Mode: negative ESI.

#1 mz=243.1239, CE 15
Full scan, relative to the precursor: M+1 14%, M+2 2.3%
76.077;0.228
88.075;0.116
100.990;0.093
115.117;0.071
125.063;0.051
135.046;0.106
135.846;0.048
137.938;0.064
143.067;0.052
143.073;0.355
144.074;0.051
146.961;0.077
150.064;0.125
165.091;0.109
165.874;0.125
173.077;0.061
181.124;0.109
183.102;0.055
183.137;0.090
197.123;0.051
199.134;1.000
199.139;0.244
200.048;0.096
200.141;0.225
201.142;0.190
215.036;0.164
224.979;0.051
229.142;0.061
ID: Composition C12H19O5-; not identified further. (p = 0.94). Retention 5.2 min.
Annotated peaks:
m/z 199.134 C11H19O3-
m/z 183.102 C10H15O3-
m/z 181.124 C11H17O2-
m/z 165.091 C10H13O2-
m/z 143.073 C7H11O3-

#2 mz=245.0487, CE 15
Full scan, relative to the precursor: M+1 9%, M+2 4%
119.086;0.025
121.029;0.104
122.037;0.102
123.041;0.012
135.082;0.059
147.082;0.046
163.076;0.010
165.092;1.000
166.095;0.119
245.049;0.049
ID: Composition C10H13O5S-; not identified further. (p = 1.00). Retention 3.5 min.
Annotated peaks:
m/z 245.049 C10H13O5S- precursor
m/z 165.092 C10H13O2-
m/z 147.082 C10H11O-
m/z 135.082 C9H11O-
m/z 121.029 C7H5O2-

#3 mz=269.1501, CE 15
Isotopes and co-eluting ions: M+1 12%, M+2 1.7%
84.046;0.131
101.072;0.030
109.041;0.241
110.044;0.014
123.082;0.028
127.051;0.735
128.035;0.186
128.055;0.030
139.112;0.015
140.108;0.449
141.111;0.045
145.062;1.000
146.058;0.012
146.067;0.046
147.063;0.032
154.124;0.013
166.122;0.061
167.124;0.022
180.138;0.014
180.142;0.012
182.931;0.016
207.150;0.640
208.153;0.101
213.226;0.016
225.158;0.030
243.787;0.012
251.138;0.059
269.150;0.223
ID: Composition C13H21N2O4-; not identified further. Class: Carboxylic acids and derivatives. (p = 1.00). Retention 4.6 min.
Annotated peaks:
m/z 269.150 C13H21N2O4- precursor
m/z 207.150 C12H19N2O-
m/z 166.122 C10H16NO-
m/z 145.062 C5H9N2O3-
m/z 140.108 C8H14NO-
m/z 128.035 C5H6NO3-
m/z 127.051 C5H7N2O2-
m/z 109.041 C5H5N2O-
m/z 84.046 C4H6NO-

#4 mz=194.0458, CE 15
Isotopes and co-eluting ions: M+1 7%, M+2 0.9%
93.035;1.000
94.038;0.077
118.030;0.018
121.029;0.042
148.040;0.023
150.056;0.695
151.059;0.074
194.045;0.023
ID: Composition C9H8NO4-; not identified further. Class: Carboxylic acids and derivatives. (p = 1.00). Retention 3.0 min.
Annotated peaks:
m/z 194.045 C9H8NO4- precursor
m/z 150.056 C8H8NO2-
m/z 121.029 C7H5O2-
m/z 93.035 C6H5O-

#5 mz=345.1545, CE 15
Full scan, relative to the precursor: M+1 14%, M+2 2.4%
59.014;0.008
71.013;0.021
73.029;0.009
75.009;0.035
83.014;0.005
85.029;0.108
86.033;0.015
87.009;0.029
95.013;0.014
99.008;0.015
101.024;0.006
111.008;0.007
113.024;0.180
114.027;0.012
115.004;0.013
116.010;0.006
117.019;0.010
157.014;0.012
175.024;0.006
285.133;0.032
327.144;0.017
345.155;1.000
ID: Composition C16H25O8-; not identified further. (p = 1.00). Retention 4.6 min.
Annotated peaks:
m/z 345.155 C16H25O8- precursor
m/z 327.144 C16H23O7-
m/z 285.133 C14H21O6-
m/z 157.014 C6H5O5-
m/z 117.019 C4H5O4-
m/z 115.004 C4H3O4-
m/z 113.024 C5H5O3-
m/z 99.008 C4H3O3-
m/z 95.013 C5H3O2-
m/z 87.009 C3H3O3-
m/z 85.029 C4H5O2-
m/z 75.009 C2H3O3-
m/z 73.029 C3H5O2-
m/z 71.013 C3H3O2-
m/z 59.014 C2H3O2-

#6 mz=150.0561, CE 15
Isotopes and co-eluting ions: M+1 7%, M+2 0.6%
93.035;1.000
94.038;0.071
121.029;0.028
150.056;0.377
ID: C8H8NO2-; most likely C8H9NO2 as [M-H]-. No structure assigned. (p = 0.99). Retention 3.0 min.
Possible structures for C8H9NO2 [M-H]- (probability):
2-hydroxy-N-methylbenzamide, CNC(=O)c1ccccc1O, p=46%
something else, p=54%
Annotated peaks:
m/z 150.056 C8H8NO2- precursor
m/z 93.035 C6H5O-

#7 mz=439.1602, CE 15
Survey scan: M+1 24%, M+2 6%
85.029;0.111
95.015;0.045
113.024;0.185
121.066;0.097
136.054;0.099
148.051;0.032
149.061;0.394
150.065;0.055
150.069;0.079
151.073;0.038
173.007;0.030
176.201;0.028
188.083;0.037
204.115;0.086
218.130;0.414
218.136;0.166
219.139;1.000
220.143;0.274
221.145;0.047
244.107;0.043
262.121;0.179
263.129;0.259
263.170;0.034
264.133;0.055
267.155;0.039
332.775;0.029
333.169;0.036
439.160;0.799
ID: C21H27O10-; most likely C21H28O10 as [M-H]-. No structure assigned. (p = 0.94). Retention 5.6 min.
Possible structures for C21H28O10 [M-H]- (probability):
gamma-CEHC glucuronide, Cc1c(OC2OC(C(=O)O)C(O)C(O)C2O)cc2c(c1C)OC(C)(CCC(=O)O)CC2, p=44%
something else, p=56%
Annotated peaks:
m/z 439.160 C21H27O10- precursor
m/z 263.129 C15H19O4-
m/z 219.139 C14H19O2-
m/z 149.061 C9H9O2-
m/z 121.066 C8H9O-
m/z 113.024 C5H5O3-
m/z 95.015 C5H3O2-
m/z 85.029 C4H5O2-

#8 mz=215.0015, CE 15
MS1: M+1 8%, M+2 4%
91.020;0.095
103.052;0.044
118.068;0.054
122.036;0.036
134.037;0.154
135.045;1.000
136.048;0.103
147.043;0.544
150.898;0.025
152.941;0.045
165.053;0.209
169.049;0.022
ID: C8H7O5S-; most likely C8H8O5S as [M-H]-. No structure assigned. (p = 0.96). Retention 3.6 min.
Possible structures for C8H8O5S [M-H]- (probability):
(5-ethenyl-2-hydroxyphenyl)oxidanesulfonic acid, C=Cc1ccc(O)c(OS(=O)(=O)O)c1, p=20%
(4-ethenyl-2-hydroxyphenyl) hydrogen sulfate, C=Cc1ccc(OS(=O)(=O)O)c(O)c1 (in silico), p=5%
O=S(=O)(O)C=Cc1ccc(O)c(O)c1 (in silico), p=3%
something else, p=72%
Annotated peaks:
m/z 135.045 C8H7O2-

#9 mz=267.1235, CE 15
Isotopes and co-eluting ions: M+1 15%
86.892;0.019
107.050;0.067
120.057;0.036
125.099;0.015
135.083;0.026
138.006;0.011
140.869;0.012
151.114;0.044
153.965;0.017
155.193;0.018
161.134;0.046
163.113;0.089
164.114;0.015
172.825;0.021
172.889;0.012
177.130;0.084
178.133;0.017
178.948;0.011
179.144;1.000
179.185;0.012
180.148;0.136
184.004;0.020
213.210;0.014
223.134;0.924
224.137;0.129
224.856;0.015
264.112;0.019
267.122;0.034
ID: C14H19O5-; most likely C14H20O5 as [M-H]-. No structure assigned. (p = 0.97). Retention 7.7 min.
Possible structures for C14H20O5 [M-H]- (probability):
CCCCCc1oc(CCC(=O)O)c(C(=O)O)c1C, p=45%
2-(2-carboxyethyl)-4,5-dipropylfuran-3-carboxylic acid, CCCc1oc(CCC(=O)O)c(C(=O)O)c1CCC, p=4%
something else, p=51%
Annotated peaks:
m/z 267.122 C14H19O5- precursor
m/z 223.134 C13H19O3-
m/z 179.144 C12H19O-
m/z 163.113 C11H15O-
m/z 161.134 C12H17-
m/z 151.114 C10H15O-
m/z 107.050 C7H7O-

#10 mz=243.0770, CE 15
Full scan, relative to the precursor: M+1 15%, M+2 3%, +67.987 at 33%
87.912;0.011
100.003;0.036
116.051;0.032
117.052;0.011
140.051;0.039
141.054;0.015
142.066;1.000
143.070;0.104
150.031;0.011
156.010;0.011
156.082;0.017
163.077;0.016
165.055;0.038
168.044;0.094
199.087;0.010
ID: C13H11N2O3-; most likely C13H12N2O3 as [M-H]-. No structure assigned. (p = 0.97). Retention 3.8 min.
Possible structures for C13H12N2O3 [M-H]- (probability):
Indolyl-3-acryloylglycine, O=C(O)CNC(=O)C=Cc1c[nH]c2ccccc12, p=30%
2-[3-(1H-indol-2-yl)prop-2-enoylamino]acetic acid, O=C(O)CNC(=O)C=Cc1cc2ccccc2[nH]1, p=28%
something else, p=42%
Annotated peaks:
m/z 168.044 C11H6NO-
m/z 142.066 C10H8N-

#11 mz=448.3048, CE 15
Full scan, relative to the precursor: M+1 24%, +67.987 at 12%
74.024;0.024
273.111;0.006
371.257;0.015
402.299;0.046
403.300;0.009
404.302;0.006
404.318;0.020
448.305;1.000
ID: Composition C26H42NO5-; not identified further. (p = 0.90). Retention 7.3 min.
Annotated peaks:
m/z 448.305 C26H42NO5- precursor
m/z 404.318 C25H42NO3-
m/z 402.299 C25H40NO3-
m/z 371.257 C24H35O3-
m/z 74.024 C2H4NO2-

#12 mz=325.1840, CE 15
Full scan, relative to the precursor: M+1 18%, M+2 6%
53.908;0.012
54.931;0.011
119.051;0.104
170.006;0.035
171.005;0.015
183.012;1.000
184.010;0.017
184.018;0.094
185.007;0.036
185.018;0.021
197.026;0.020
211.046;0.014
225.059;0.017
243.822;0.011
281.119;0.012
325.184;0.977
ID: C18H29O3S-; most likely C18H30O3S as [M-H]-. No structure assigned. (p = 1.00). Retention 7.9 min.
Possible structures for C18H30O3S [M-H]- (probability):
4-dodecan-6-ylbenzenesulfonic acid, CCCCCCC(CCCCC)c1ccc(S(=O)(=O)O)cc1, p=24%
4-dodecan-3-ylbenzenesulfonic acid, CCCCCCCCCC(CC)c1ccc(S(=O)(=O)O)cc1, p=13%
4-dodecan-5-ylbenzenesulfonic acid, CCCCCCCC(CCCC)c1ccc(S(=O)(=O)O)cc1, p=11%
Dodecylbenzenesulfonic acid, CCCCCCCCCCCCc1ccc(S(=O)(=O)O)cc1, p=5%
4-dodecan-4-ylbenzenesulfonic acid, CCCCCCCCC(CCC)c1ccc(S(=O)(=O)O)cc1, p=4%
something else, p=43%
Annotated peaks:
m/z 325.184 C18H29O3S- precursor
m/z 183.012 C8H7O3S-
m/z 119.051 C8H7O-

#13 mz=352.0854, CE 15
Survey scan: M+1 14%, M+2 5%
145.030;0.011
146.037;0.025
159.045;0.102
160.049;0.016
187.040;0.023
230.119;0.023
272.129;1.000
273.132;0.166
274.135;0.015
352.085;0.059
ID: C16H18NO6S-; most likely C16H19NO6S as [M-H]-. No structure assigned. (p = 0.95). Retention 6.4 min.
Annotated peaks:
m/z 352.085 C16H18NO6S- precursor
m/z 272.129 C16H18NO3-
m/z 159.045 C10H7O2-

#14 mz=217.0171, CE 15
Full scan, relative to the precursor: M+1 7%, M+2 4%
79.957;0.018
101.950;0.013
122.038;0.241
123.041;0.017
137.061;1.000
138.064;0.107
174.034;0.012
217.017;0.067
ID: C8H9O5S-; most likely C8H10O5S as [M-H]-. No structure assigned. (p = 0.86). Retention 4.1 min.
Possible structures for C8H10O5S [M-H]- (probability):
2-methoxy-4-methylphenol sulfate, COc1cc(C)ccc1OS(=O)(=O)O, p=39%
something else, p=61%
Annotated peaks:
m/z 217.017 C8H9O5S- precursor
m/z 137.061 C8H9O2-

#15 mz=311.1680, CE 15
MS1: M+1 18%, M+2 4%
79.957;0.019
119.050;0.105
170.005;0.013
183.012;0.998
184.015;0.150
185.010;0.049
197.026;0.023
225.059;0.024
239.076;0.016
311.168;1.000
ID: C17H27O3S-; most likely C17H28O3S as [M-H]-. No structure assigned. (p = 0.99). Retention 13.2 min.
Possible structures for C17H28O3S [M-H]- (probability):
4-undecan-3-ylbenzenesulfonic acid, CCCCCCCCC(CC)c1ccc(S(=O)(=O)O)cc1, p=13%
4-undecan-6-ylbenzenesulfonic acid, CCCCCC(CCCCC)c1ccc(S(=O)(=O)O)cc1, p=11%
C11-LAS, CCCCCCC(CCCC)c1ccc(S(=O)(=O)O)cc1, p=7%
4-undecan-2-ylbenzenesulfonic acid, CCCCCCCCCC(C)c1ccc(S(=O)(=O)O)cc1, p=7%
something else, p=62%
Annotated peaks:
m/z 311.168 C17H27O3S- precursor
m/z 183.012 C8H7O3S-
m/z 119.050 C8H7O-

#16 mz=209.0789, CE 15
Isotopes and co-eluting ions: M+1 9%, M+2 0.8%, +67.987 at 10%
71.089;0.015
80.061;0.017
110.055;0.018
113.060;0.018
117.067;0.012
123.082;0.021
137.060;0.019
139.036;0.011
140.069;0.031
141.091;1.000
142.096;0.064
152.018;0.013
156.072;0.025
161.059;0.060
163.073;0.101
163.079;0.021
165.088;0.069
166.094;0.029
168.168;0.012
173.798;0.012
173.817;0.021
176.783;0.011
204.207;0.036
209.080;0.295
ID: Composition C9H14NaO4-; not identified further. Another ion of the same compound would help confirm this. (p = 0.98). Retention 4.3 min.
Annotated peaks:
m/z 209.080 C9H14NaO4- precursor
m/z 165.088 C8H14NaO2-
m/z 163.073 C8H12NaO2-
m/z 161.059 C8H10NaO2-
m/z 141.091 C8H13O2-

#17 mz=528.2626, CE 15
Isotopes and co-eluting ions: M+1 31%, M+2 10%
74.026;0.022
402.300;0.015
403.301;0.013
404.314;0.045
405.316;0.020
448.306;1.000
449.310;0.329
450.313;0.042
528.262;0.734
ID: C26H42NO8S-; most likely C26H43NO8S as [M-H]-. No structure assigned. (p = 0.99). Retention 7.1 min.
Possible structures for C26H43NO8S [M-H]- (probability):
CC(CCC(=O)NCC(=O)O)C1CCC2C3C(O)CC4CC(OS(=O)(=O)O)CCC4(C)C3CCC12C, p=16%
something else, p=84%
Annotated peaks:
m/z 528.262 C26H42NO8S- precursor
m/z 448.306 C26H42NO5-
m/z 404.314 C25H42NO3-

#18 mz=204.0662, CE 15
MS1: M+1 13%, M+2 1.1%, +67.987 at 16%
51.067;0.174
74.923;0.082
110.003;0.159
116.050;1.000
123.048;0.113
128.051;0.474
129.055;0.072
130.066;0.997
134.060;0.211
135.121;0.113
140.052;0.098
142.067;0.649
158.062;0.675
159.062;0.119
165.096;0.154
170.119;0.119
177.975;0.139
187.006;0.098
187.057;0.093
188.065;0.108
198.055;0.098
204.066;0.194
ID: Composition C11H10NO3-; not identified further. (p = 0.92). Retention 3.4 min.
Annotated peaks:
m/z 204.066 C11H10NO3- precursor
m/z 158.062 C10H8NO-
m/z 142.067 C10H8N-
m/z 140.052 C10H6N-
m/z 134.060 C8H8NO-
m/z 130.066 C9H8N-
m/z 128.051 C9H6N-
m/z 116.050 C8H6N-

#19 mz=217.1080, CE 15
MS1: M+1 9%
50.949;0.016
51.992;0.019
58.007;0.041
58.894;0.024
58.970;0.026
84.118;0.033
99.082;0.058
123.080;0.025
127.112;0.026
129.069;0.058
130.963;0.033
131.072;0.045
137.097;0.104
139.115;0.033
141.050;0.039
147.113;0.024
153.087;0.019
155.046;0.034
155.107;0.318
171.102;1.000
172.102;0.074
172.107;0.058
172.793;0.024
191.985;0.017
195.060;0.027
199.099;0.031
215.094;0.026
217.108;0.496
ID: Composition C10H17O5-; not identified further. (p = 1.00). Retention 3.2 min.
Annotated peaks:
m/z 217.108 C10H17O5- precursor
m/z 171.102 C9H15O3-
m/z 155.107 C9H15O2-
m/z 137.097 C9H13O-
m/z 131.072 C6H11O3-
m/z 99.082 C6H11O-

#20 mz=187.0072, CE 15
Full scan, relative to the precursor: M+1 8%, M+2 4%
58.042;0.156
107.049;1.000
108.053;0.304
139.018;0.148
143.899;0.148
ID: C7H7O4S-; most likely C7H8O4S as [M-H]-. No structure assigned. (p = 0.95). Retention 5.1 min.
Possible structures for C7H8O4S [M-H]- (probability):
p-Cresol sulfate, Cc1ccc(OS(=O)(=O)O)cc1, p=12%
(3-methylphenyl) hydrogen sulfate, Cc1cccc(OS(=O)(=O)O)c1, p=10%
o-cresol sulfate, Cc1ccccc1OS(=O)(=O)O, p=7%
something else, p=71%
Annotated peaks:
m/z 107.049 C7H7O-

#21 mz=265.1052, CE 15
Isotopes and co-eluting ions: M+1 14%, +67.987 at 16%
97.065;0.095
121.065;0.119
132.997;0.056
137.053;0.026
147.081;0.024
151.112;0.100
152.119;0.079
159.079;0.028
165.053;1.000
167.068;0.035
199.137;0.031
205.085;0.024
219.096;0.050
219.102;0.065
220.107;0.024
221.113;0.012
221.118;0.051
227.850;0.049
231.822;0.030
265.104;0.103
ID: Composition C12H18NaO5-; not identified further. Another ion of the same compound would help confirm this. (p = 0.92). Retention 5.2 min.
Annotated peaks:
m/z 265.104 C12H18NaO5- precursor
m/z 219.102 C11H16NaO3-
m/z 165.053 C7H10NaO3-
m/z 121.065 C8H9O-
m/z 97.065 C6H9O-

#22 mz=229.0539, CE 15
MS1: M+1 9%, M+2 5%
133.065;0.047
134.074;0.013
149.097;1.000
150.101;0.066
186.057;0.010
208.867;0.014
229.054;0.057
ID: Composition C10H13O4S-; not identified further. (p = 1.00). Retention 6.7 min.
Annotated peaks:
m/z 229.054 C10H13O4S- precursor
m/z 149.097 C10H13O-
m/z 133.065 C9H9O-

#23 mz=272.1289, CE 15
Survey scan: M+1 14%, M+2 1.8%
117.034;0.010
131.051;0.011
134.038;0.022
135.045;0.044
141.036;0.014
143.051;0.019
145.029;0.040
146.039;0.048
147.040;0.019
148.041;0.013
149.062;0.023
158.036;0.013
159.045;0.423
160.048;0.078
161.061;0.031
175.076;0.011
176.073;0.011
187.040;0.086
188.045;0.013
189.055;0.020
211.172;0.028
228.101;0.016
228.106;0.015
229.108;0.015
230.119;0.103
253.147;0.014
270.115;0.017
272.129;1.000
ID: Composition C16H18NO3-; not identified further. (p = 1.00). Retention 6.5 min.
Annotated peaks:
m/z 272.129 C16H18NO3- precursor
m/z 230.119 C14H16NO2-
m/z 189.055 C11H9O3-
m/z 187.040 C11H7O3-
m/z 161.061 C10H9O2-
m/z 159.045 C10H7O2-
m/z 149.062 C9H9O2-
m/z 145.029 C9H5O2-
m/z 143.051 C10H7O-
m/z 135.045 C8H7O2-

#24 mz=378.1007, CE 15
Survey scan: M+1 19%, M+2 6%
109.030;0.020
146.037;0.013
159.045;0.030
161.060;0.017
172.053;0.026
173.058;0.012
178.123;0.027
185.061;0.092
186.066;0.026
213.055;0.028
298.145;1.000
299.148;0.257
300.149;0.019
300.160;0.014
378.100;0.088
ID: C18H20NO6S-; most likely C18H21NO6S as [M-H]-. No structure assigned. (p = 0.97). Retention 6.9 min.
Annotated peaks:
m/z 378.100 C18H20NO6S- precursor
m/z 298.145 C18H20NO3-
m/z 185.061 C12H9O2-

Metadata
MS platform: Waters SYNAPT G2-S
